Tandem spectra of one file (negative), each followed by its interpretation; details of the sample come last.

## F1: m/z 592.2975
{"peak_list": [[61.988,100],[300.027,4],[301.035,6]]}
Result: No confident match or formula. Energy setting: 27.5.

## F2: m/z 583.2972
{"peak_list": [[59.014,21,"C2H3O2-"],[61.988,19],[71.014,21,"C3H3O2-"],[73.030,10,"C3H5O2-"],[83.014,7,"C4H3O2-"],[85.030,11,"C4H5O2-"],[87.045,100,"C4H7O2-"],[101.024,18,"C4H5O3-"],[113.024,7,"C5H5O3-"],[125.025,6,"C6H5O3-"],[161.046,6,"C6H9O5-"],[307.176,5,"C14H27O7-"],[377.218,6],[435.224,17,"C20H35O10- loss of C6H12O4"],[523.276,25]]}
Result: Ion formula C26H47O14-; adduct and structure open. Energy setting: 27.5.

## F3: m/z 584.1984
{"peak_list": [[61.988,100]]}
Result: Formula only (level 4): ion C26H34NO14-; adduct uncertain. Energy setting: 27.5.

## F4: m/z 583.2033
{"peak_list": [[59.014,8,"C2H3O2-"],[60.993,19,"CHO3-"],[61.988,46],[71.014,4,"C3H3O2-"],[88.988,100,"C2HO4-"],[89.024,22,"C3H5O3-"]]}
Result: Ion formula C27H35O14-; adduct and structure open. Energy setting: 27.5.

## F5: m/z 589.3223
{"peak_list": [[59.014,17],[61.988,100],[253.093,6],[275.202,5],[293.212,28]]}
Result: Unknown. Energy setting: 27.5.

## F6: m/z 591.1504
{"peak_list": [[61.988,6],[83.014,6,"C4H3O2-"],[97.030,8,"C5H5O2-"],[109.030,38,"C6H5O2-"],[123.045,21,"C7H7O2-"],[125.024,14,"C6H5O3-"],[137.024,42,"C7H5O3-"],[139.040,12,"C7H7O3-"],[149.024,27,"C8H5O3-"],[151.040,20,"C8H7O3-"],[161.024,5,"C9H5O3-"],[179.035,9,"C9H7O4-"],[203.071,12,"C12H11O3-"],[205.050,10,"C11H9O4-"],[213.055,6],[215.071,30,"C13H11O3-"],[245.082,16,"C14H13O4-"],[257.082,8,"C15H13O4-"],[289.072,100,"C15H13O6-"],[301.072,83,"C16H13O6-"],[439.103,21,"C23H19O9- loss of C8H8O3"],[591.151,15,"C31H27O12- (precursor)"]]}
Result: Ion formula C31H27O12-; adduct and structure open. Likely class: Flavonoids. Energy setting: 27.5.

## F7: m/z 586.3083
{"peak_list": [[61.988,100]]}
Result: The ion is best explained as C25H48NO14-. Energy setting: 27.5.

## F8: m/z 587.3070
{"peak_list": [[59.014,100,"C2H3O2-"],[61.988,32],[71.014,22,"C3H3O2-"],[73.029,10,"C3H5O2-"],[85.030,10,"C4H5O2-"],[89.024,14,"C3H5O3-"],[101.024,25,"C4H5O3-"],[103.040,6,"C4H7O3-"],[113.025,6,"C5H5O3-"],[119.035,7,"C4H7O4-"],[143.035,5,"C6H7O4-"],[161.045,4,"C6H9O5-"],[163.061,18,"C6H11O5-"],[205.072,7,"C8H13O6-"],[381.228,14],[527.286,40],[528.287,4]]}
Result: Ion formula C29H47O12-; adduct and structure open. Energy setting: 27.5.

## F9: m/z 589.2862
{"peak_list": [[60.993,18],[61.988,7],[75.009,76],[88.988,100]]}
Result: No annotation. Energy setting: 27.5.

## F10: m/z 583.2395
{"peak_list": [[59.014,22,"C2H3O2-"],[61.988,13],[71.014,13,"C3H3O2-"],[73.029,4,"C3H5O2-"],[85.030,7,"C4H5O2-"],[89.024,8,"C3H5O3-"],[101.024,10,"C4H5O3-"],[113.024,5,"C5H5O3-"],[125.024,4,"C6H5O3-"],[137.025,12,"C7H5O3-"],[138.032,4],[151.040,5,"C8H7O3-"],[163.040,5,"C9H7O3-"],[180.042,8,"C9H8O4-•"],[181.050,11,"C9H9O4-"],[195.066,16,"C10H11O4-"],[391.141,6,"C20H23O8- loss of C8H16O5"],[403.175,4],[406.164,12,"C21H26O8-•"],[421.187,48,"C22H29O8- loss of C6H10O5"],[422.191,7],[583.240,100,"C28H39O13- (precursor)"]]}
Result: Ion formula C28H39O13-; adduct and structure open. Likely class: Lignan glycosides. Energy setting: 27.5.

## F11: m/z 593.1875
{"peak_list": [[59.014,4,"C2H3O2-"],[61.988,11],[69.035,3,"C4H5O-"],[71.014,3,"C3H3O2-"],[85.030,3,"C4H5O2-"],[108.022,4],[109.030,5,"C6H5O2-"],[123.009,6],[124.017,18,"C6H4O3-•"],[125.024,46,"C6H5O3-"],[137.024,4,"C7H5O3-"],[139.077,4,"C8H11O2-"],[149.996,28],[153.019,8,"C7H5O4-"],[168.006,53,"C7H4O5-•"],[169.014,6,"C7H5O5-"],[227.035,3,"C13H7O4-"],[255.031,3],[284.033,3],[285.040,16,"C15H9O6-"],[449.109,3,"C21H21O11- loss of C7H12O3"],[593.188,100,"C28H33O14- (precursor)"]]}
Result: Ion formula probably C28H33O14-. Energy setting: 27.5.

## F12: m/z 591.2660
{"peak_list": [[59.014,71,"C2H3O2-"],[71.014,28,"C3H3O2-"],[72.993,6,"C2HO3-"],[73.029,30,"C3H5O2-"],[85.030,14,"C4H5O2-"],[87.009,7,"C3H3O3-"],[89.024,26,"C3H5O3-"],[101.024,56,"C4H5O3-"],[103.040,24,"C4H7O3-"],[119.035,11,"C4H7O4-"],[125.024,55,"C6H5O3-"],[131.035,8,"C5H7O4-"],[137.024,9,"C7H5O3-"],[143.035,11,"C6H7O4-"],[145.051,7,"C6H9O4-"],[161.024,11,"C9H5O3-"],[163.061,100,"C6H11O5-"],[177.019,9,"C9H5O4-"],[205.071,15,"C8H13O6-"],[285.041,12,"C15H9O6-"],[289.072,8,"C15H13O6-"],[303.051,13,"C15H11O7-"]]}
Result: Ion formula C27H43O14-; adduct and structure open. Energy setting: 27.5.

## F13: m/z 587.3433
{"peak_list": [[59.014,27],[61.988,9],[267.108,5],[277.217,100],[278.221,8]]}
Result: Unknown. Energy setting: 27.5.

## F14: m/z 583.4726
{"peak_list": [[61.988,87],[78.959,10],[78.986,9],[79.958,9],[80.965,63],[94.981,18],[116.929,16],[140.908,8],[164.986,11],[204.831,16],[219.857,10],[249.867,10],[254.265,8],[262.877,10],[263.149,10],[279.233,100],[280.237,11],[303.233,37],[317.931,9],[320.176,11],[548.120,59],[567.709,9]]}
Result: No confident match or formula. Energy setting: 27.5.

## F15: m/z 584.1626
{"peak_list": [[59.014,5,"C2H3O2-"],[61.988,100]]}
Result: Precursor ion composition C25H30NO15-; no structure assigned. Energy setting: 27.5.

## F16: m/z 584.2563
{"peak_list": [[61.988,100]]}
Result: Level 4: C24H42NO15-. Energy setting: 27.5.

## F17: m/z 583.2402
{"peak_list": [[59.014,9,"C2H3O2-"],[61.988,11],[71.014,8,"C3H3O2-"],[101.024,8,"C4H5O3-"],[125.025,8,"C6H5O3-"],[137.025,16,"C7H5O3-"],[138.032,5],[139.040,6,"C7H7O3-"],[151.040,6,"C8H7O3-"],[152.048,4],[180.043,5],[181.051,10,"C9H9O4-"],[195.066,19,"C10H11O4-"],[209.082,4,"C11H13O4-"],[377.182,4,"C17H29O9-"],[391.140,11,"C20H23O8- loss of C8H16O5"],[406.164,16,"C21H26O8-•"],[421.187,100,"C22H29O8- loss of C6H10O5"],[422.191,9],[523.232,6]]}
Result: Ion formula C28H39O13-; adduct and structure open. Likely class: Lignan glycosides. Energy setting: 27.5.

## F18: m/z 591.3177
{"peak_list": [[110.001,11],[125.024,8,"C6H5O3-"],[137.996,11],[139.004,17],[153.019,100,"C7H5O4-"],[154.027,20,"C7H6O4-•"],[167.035,11,"C8H7O4-"],[168.043,35,"C8H8O4-•"],[169.051,49,"C8H9O4-"],[277.217,11,"C18H29O2-"]]}
Result: Formula C32H48O10 ([M-H]-), rings plus double bonds: 9. No structure assigned. Energy setting: 27.5.

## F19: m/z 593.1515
{"peak_list": [[227.035,21,"C13H7O4-"],[229.051,6,"C13H9O4-"],[255.030,39],[256.036,6],[257.045,6,"C14H9O5-"],[284.033,63,"C15H8O6-•"],[285.041,100,"C15H9O6-"],[286.044,6],[593.151,94,"C27H29O15- (precursor)"]]}
Result: Neutral formula C27H30O15 ([M-H]-); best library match kaempferol-3-O-rutinoside, SMILES C1(OCC2OC(Oc3c(-c4ccc(O)cc4)oc4cc(O)cc(O)c4c3=O)C(O)C(O)C2O)OC(C)C(O)C(O)C1O. The spectrum does not separate it from Kaempferol-3-O-glucoside-3''-rhamnoside (CC1OC(OC2C(O)C(CO)OC(Oc3c(-c4ccc(O)cc4)oc4cc(O)cc(O)c4c3=O)C2O)C(O)C(O)C1O). Compound class: Phenylpropanoids and polyketides / Flavonoids. Energy setting: 27.5.

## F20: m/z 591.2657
{"peak_list": [[59.014,100,"C2H3O2-"],[61.988,17],[71.014,38,"C3H3O2-"],[73.030,21,"C3H5O2-"],[75.009,7,"C2H3O3-"],[85.029,18,"C4H5O2-"],[87.009,11,"C3H3O3-"],[89.025,18,"C3H5O3-"],[101.024,38,"C4H5O3-"],[103.040,15,"C4H7O3-"],[119.035,8,"C4H7O4-"],[125.025,17,"C6H5O3-"],[143.035,8,"C6H7O4-"],[163.061,22,"C6H11O5-"],[163.113,9,"C11H15O-"],[181.123,20,"C11H17O2-"],[187.113,14,"C13H15O-"],[205.072,10,"C8H13O6-"],[205.123,12,"C13H17O2-"],[307.103,8,"C12H19O9-"],[513.232,23],[531.247,9,"C25H39O12- loss of C2H4O2"]]}
Result: Ion formula C27H43O14-; adduct and structure open. Energy setting: 27.5.

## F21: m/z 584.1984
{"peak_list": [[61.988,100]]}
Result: Precursor ion composition C26H34NO14-; no structure assigned. Energy setting: 27.5.

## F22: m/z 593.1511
{"peak_list": [[117.035,6,"C8H5O-"],[135.045,2,"C8H7O2-"],[161.024,2,"C9H5O3-"],[283.061,2],[295.062,4,"C17H11O5-"],[297.077,22,"C17H13O5-"],[309.077,3,"C18H13O5-"],[311.056,3,"C17H11O6-"],[323.056,3],[325.072,10,"C18H13O6-"],[328.059,3],[337.073,3,"C19H13O6-"],[353.067,47,"C19H13O7-"],[354.069,3],[365.067,4,"C20H13O7-"],[383.077,27,"C20H15O8-"],[384.079,2],[395.077,2],[413.088,2,"C21H17O9- loss of C6H12O6"],[473.110,14,"C23H21O11- loss of C4H8O4"],[503.121,4,"C24H23O12- loss of C3H6O3"],[593.151,100,"C27H29O15- (precursor)"]]}
Result: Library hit: Vicenin 2; C27H30O15; [M-H]-; O=c1cc(-c2ccc(O)cc2)oc2c(C3OC(CO)C(O)C(O)C3O)c(O)c(C3OC(CO)C(O)C(O)C3O)c(O)c12. Belongs to Phenylpropanoids and polyketides > Flavonoids. Energy setting: 27.5.

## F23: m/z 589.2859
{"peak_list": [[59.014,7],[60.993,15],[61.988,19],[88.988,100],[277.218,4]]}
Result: Unassigned. Energy setting: 27.5.

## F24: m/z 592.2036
{"peak_list": [[59.014,78,"C2H3O2-"],[61.988,100],[71.014,46,"C3H3O2-"],[72.993,5,"C2HO3-"],[73.029,20,"C3H5O2-"],[83.014,5,"C4H3O2-"],[85.029,23,"C4H5O2-"],[88.988,9,"C2HO4-"],[89.024,26,"C3H5O3-"],[93.035,5,"C6H5O-"],[97.030,9,"C5H5O2-"],[101.024,40,"C4H5O3-"],[103.040,25,"C4H7O3-"],[113.024,9,"C5H5O3-"],[119.035,11,"C4H7O4-"],[125.025,31,"C6H5O3-"],[145.051,8,"C6H9O4-"],[163.061,39,"C6H11O5-"],[223.064,7],[247.083,6,"C10H15O7-"],[307.104,56,"C12H19O9-"],[532.283,7]]}
Result: Ion formula probably C28H34NO13-. Energy setting: 27.5.

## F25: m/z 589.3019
{"peak_list": [[81.035,5,"C5H5O-"],[123.045,37,"C7H7O2-"],[125.025,5,"C6H5O3-"],[167.035,100,"C8H7O4-"],[191.035,22,"C10H7O4-"],[209.045,9,"C10H9O5-"],[589.301,4,"C32H45O10- (precursor)"]]}
Result: C32H45O10-; most likely C32H46O10 as [M-H]-. No structure assigned. Energy setting: 27.5.

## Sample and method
Organism listed for the study: Laurus nobilis
Mass spectrometer: Q Exactive
Project: Reference metabolome of Laurus nobilis, several tissues, redundant spectra removed
